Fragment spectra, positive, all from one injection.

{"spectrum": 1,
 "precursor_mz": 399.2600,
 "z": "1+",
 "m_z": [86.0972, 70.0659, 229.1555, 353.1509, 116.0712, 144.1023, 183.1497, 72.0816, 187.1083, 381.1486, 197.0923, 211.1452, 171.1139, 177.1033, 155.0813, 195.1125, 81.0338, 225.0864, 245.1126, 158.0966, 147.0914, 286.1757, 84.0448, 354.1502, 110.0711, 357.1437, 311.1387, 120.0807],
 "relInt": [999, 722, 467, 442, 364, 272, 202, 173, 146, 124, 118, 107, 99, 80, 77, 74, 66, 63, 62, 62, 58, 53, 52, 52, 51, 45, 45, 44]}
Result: C19H35N4O5+; most likely C19H34N4O5 as [M+H]+. No structure assigned. Confidence 0.92. Retention 7.9 min.
Assigned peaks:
70.0659 C4H8N+
72.0816 C4H10N+
81.0338 C5H5O+
84.0448 C4H6NO+
86.0972 C5H12N+
110.0711 C5H8N3+
116.0712 C5H10NO2+
120.0807 C8H10N+
144.1023 C7H14NO2+
147.0914 C9H11N2+
155.0813 C7H11N2O2+
158.0966 C11H12N+
171.1139 C8H15N2O2+
177.1033 C10H13N2O+
183.1497 C10H19N2O+
187.1083 C8H15N2O3+
197.0923 C9H13N2O3+
211.1452 C11H19N2O2+
229.1555 C11H21N2O3+
Candidates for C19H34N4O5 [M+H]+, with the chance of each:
7% CCC(C)C(NC(=O)CN)C(=O)NC(C(=O)N1CCCC1C(=O)O)C(C)CC (in silico)
6% CCC(C)C(NC(=O)CN)C(=O)NC(CC(C)C)C(=O)N1CCCC1C(=O)O (in silico)
87% something else

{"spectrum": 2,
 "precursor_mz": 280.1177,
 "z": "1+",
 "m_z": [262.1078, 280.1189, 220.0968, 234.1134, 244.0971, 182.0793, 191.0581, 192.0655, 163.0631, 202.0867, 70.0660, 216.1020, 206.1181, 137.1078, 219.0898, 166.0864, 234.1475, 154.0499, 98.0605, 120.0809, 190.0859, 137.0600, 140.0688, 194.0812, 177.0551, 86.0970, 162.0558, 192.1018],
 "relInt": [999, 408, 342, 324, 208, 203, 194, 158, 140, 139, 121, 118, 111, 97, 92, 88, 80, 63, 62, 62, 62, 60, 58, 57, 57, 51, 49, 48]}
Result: The ion is C14H18NO5+. Confidence 0.99. Retention 7.9 min.
Assigned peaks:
70.0660 C4H8N+
86.0970 C5H12N+
98.0605 C5H8NO+
120.0809 C8H10N+
137.0600 C8H9O2+
154.0499 C7H8NO3+
162.0558 C9H8NO2+
163.0631 C9H9NO2+•
166.0864 C9H12NO2+
177.0551 C10H9O3+
191.0581 C10H9NO3+•
192.0655 C10H10NO3+
194.0812 C10H12NO3+
202.0867 C12H12NO2+
206.1181 C12H16NO2+
216.1020 C13H14NO2+
234.1134 C13H16NO3+
244.0971 C14H14NO3+
262.1078 C14H16NO4+
280.1189 C14H18NO5+ (precursor)

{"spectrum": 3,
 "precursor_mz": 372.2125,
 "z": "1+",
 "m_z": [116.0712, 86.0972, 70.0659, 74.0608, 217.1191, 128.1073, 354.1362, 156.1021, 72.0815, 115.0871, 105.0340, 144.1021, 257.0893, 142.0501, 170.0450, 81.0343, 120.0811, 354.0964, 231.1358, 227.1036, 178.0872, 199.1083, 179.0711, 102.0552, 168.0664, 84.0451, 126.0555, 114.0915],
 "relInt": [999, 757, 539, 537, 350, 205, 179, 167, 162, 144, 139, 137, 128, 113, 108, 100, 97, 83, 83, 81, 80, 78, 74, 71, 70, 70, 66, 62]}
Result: C17H30N3O6+; most likely C17H29N3O6 as [M+H]+. No structure assigned. Confidence 0.99. Retention 7.9 min.
Assigned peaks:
70.0659 C4H8N+
72.0815 C4H10N+
74.0608 C3H8NO+
81.0343 C5H5O+
84.0451 C4H6NO+
86.0972 C5H12N+
102.0552 C4H8NO2+
105.0340 C7H5O+
114.0915 C6H12NO+
115.0871 C5H11N2O+
116.0712 C5H10NO2+
120.0811 C8H10N+
126.0555 C6H8NO2+
128.1073 C7H14NO+
142.0501 C6H8NO3+
144.1021 C7H14NO2+
156.1021 C8H14NO2+
168.0664 C8H10NO3+
170.0450 C7H8NO4+
178.0872 C10H12NO2+
179.0711 C10H11O3+
199.1083 C9H15N2O3+
217.1191 C9H17N2O4+
227.1036 C10H15N2O4+
231.1358 C10H19N2O4+

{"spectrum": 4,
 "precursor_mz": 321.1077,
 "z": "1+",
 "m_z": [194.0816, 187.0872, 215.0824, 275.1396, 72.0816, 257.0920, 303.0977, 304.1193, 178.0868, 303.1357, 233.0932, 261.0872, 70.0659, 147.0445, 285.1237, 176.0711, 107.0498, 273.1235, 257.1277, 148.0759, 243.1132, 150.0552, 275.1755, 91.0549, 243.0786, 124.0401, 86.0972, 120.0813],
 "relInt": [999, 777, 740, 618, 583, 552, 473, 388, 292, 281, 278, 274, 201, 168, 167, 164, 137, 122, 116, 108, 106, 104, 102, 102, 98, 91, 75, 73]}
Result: The ion is C15H17N2O6+. Confidence 0.95. Retention 7.9 min.
Assigned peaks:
70.0659 C4H8N+
72.0816 C4H10N+
86.0972 C5H12N+
91.0549 C7H7+
107.0498 C7H7O+
120.0813 C8H10N+
124.0401 C6H6NO2+
147.0445 C9H7O2+
148.0759 C9H10NO+
150.0552 C8H8NO2+
176.0711 C10H10NO2+
178.0868 C10H12NO2+
187.0872 C11H11N2O+
194.0816 C10H12NO3+
215.0824 C12H11N2O2+
233.0932 C12H13N2O3+
243.1132 C14H15N2O2+

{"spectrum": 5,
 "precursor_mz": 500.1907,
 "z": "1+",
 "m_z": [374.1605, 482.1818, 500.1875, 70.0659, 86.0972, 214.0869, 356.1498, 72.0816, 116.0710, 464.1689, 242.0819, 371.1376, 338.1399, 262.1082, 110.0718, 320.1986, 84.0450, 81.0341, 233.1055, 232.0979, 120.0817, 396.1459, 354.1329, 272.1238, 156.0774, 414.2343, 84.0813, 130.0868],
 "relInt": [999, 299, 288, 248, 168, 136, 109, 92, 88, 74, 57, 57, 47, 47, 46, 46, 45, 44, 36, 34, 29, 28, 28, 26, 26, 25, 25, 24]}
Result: Tentative composition C26H30NO9+. Confidence 0.56. Retention 7.9 min.
Assigned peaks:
70.0659 C4H8N+
72.0816 C4H10N+
81.0341 C5H5O+
84.0450 C4H6NO+
86.0972 C5H12N+
116.0710 C5H10NO2+
214.0869 C13H12NO2+
242.0819 C14H12NO3+
262.1082 C14H16NO4+
338.1399 C20H20NO4+
356.1498 C20H22NO5+
374.1605 C20H24NO6+
482.1818 C26H28NO8+

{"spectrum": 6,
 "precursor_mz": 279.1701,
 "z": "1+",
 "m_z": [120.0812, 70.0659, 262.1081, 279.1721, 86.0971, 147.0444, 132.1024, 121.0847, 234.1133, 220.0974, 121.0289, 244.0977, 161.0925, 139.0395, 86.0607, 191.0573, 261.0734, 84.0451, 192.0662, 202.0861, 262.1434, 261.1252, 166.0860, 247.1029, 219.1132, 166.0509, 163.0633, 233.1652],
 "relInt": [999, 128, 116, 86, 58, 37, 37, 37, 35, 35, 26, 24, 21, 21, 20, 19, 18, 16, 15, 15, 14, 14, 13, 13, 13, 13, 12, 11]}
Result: The ion is C15H23N2O3+. Confidence 1.00. Retention 7.9 min.
Assigned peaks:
70.0659 C4H8N+
86.0971 C5H12N+
120.0812 C8H10N+
279.1721 C15H23N2O3+ (precursor)

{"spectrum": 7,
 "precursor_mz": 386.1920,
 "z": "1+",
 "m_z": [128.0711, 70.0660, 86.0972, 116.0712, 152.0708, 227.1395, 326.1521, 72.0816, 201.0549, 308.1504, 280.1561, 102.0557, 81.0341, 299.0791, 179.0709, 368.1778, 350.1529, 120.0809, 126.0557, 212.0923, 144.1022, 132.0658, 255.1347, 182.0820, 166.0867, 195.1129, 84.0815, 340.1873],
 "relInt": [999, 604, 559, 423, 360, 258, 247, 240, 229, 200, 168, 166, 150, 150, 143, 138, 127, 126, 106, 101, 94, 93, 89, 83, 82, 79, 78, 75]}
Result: Tentative composition C17H28N3O7+. Confidence 0.86. Retention 7.9 min.
Assigned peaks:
70.0660 C4H8N+
72.0816 C4H10N+
81.0341 C5H5O+
84.0815 C5H10N+
86.0972 C5H12N+
102.0557 C4H8NO2+
116.0712 C5H10NO2+
120.0809 C8H10N+
126.0557 C6H8NO2+
128.0711 C6H10NO2+
132.0658 C5H10NO3+
144.1022 C7H14NO2+
152.0708 C8H10NO2+
166.0867 C9H12NO2+
179.0709 C10H11O3+
182.0820 C9H12NO3+
195.1129 C10H15N2O2+
201.0549 C12H9O3+
212.0923 C10H14NO4+
227.1395 C11H19N2O3+
255.1347 C12H19N2O4+
280.1561 C15H22NO4+
308.1504 C16H22NO5+
340.1873 C16H26N3O5+

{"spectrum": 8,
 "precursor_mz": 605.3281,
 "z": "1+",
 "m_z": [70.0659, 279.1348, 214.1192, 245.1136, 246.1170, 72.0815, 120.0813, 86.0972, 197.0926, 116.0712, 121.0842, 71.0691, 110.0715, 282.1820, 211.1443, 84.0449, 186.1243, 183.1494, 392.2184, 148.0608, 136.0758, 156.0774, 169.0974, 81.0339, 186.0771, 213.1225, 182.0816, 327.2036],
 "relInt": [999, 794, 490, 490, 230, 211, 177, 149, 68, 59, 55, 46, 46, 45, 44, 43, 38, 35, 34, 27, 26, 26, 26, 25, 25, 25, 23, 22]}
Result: C29H45N6O8+; most likely C29H44N6O8 as [M+H]+. No structure assigned. Confidence 0.98. Retention 7.9 min.
Assigned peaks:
70.0659 C4H8N+
72.0815 C4H10N+
84.0449 C4H6NO+
86.0972 C5H12N+
110.0715 C5H8N3+
116.0712 C5H10NO2+
120.0813 C8H10N+
197.0926 C9H13N2O3+
211.1443 C11H19N2O2+
214.1192 C9H16N3O3+
245.1136 C10H17N2O5+
279.1348 C14H19N2O4+
282.1820 C14H24N3O3+

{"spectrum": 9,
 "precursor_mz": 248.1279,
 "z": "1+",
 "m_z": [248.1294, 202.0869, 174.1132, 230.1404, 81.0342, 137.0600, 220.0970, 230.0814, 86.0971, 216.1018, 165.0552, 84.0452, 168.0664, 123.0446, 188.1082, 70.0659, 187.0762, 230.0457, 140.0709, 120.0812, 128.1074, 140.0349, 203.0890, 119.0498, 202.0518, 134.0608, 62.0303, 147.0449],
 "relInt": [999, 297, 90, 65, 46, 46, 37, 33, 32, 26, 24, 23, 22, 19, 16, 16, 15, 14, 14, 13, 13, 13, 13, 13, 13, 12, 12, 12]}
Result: Tentative composition C14H18NO3+. Confidence 0.84. Retention 7.9 min.
Assigned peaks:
70.0659 C4H8N+
81.0342 C5H5O+
84.0452 C4H6NO+
86.0971 C5H12N+
119.0498 C8H7O+
120.0812 C8H10N+
123.0446 C7H7O2+
128.1074 C7H14NO+
134.0608 C8H8NO+
137.0600 C8H9O2+
140.0349 C6H6NO3+
140.0709 C7H10NO2+
165.0552 C9H9O3+
168.0664 C8H10NO3+
187.0762 C12H11O2+
188.1082 C12H14NO+
202.0869 C12H12NO2+
220.0970 C12H14NO3+
248.1294 C14H18NO3+ (precursor)

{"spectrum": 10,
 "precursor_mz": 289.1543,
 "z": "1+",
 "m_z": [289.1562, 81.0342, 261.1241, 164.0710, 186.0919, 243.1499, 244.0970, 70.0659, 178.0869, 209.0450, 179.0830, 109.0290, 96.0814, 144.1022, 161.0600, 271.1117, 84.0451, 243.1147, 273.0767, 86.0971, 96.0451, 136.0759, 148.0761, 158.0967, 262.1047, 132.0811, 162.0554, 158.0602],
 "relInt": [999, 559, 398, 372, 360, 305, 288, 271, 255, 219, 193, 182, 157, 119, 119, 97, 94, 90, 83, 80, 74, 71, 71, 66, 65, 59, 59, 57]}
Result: The ion is C16H21N2O3+. Confidence 1.00. Retention 7.9 min.
Assigned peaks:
70.0659 C4H8N+
81.0342 C5H5O+
84.0451 C4H6NO+
86.0971 C5H12N+
96.0451 C5H6NO+
96.0814 C6H10N+
109.0290 C6H5O2+
132.0811 C9H10N+
136.0759 C8H10NO+
144.1022 C7H14NO2+
148.0761 C9H10NO+
158.0602 C10H8NO+
158.0967 C11H12N+
161.0600 C10H9O2+
162.0554 C9H8NO2+
164.0710 C9H10NO2+
178.0869 C10H12NO2+
179.0830 C9H11N2O2+
186.0919 C12H12NO+
243.1147 C14H15N2O2+
243.1499 C15H19N2O+
244.0970 C14H14NO3+
261.1241 C14H17N2O3+
289.1562 C16H21N2O3+ (precursor)

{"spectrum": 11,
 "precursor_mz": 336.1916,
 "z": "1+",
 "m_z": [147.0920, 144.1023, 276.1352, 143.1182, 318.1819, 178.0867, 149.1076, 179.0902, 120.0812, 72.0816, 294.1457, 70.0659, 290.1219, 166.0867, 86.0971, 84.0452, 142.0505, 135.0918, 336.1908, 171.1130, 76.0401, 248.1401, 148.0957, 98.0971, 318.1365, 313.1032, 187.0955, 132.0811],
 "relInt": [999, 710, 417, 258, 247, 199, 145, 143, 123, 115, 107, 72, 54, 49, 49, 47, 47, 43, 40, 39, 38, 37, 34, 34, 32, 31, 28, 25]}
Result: C17H26N3O4+; most likely C17H25N3O4 as [M+H]+. No structure assigned. Confidence 0.84. Retention 7.9 min.
Assigned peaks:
70.0659 C4H8N+
72.0816 C4H10N+
84.0452 C4H6NO+
86.0971 C5H12N+
120.0812 C8H10N+
135.0918 C8H11N2+
142.0505 C6H8NO3+
143.1182 C7H15N2O+
144.1023 C7H14NO2+
147.0920 C9H11N2+
149.1076 C9H13N2+
166.0867 C9H12NO2+
178.0867 C10H12NO2+
276.1352 C14H18N3O3+
294.1457 C14H20N3O4+
318.1819 C17H24N3O3+
336.1908 C17H26N3O4+ (precursor)

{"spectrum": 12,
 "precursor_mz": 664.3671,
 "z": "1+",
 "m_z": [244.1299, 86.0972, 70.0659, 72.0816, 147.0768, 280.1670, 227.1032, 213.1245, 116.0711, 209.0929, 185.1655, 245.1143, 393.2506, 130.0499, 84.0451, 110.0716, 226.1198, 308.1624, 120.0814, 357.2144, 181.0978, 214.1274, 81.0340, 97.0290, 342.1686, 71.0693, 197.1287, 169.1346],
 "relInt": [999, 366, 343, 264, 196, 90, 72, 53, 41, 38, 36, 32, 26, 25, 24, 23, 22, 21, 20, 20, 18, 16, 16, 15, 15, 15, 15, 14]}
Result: The ion is C31H50N7O9+. Confidence 0.92. Retention 8.0 min.
Assigned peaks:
70.0659 C4H8N+
72.0816 C4H10N+
86.0972 C5H12N+
116.0711 C5H10NO2+
147.0768 C5H11N2O3+
213.1245 C10H17N2O3+
227.1032 C10H15N2O4+
244.1299 C10H18N3O4+
280.1670 C14H22N3O3+

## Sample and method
Source given for the study: cereal vinegar sediment (food)
MS platform: Q Exactive HF-X
Study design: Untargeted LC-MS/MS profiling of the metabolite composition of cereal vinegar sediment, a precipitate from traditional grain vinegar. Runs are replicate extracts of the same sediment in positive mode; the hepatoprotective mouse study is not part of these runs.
Run details: method: positive mode, HSS T3, Q Exactive HF-X; material: cereal vinegar sediment; extract: 80% methanol
Project: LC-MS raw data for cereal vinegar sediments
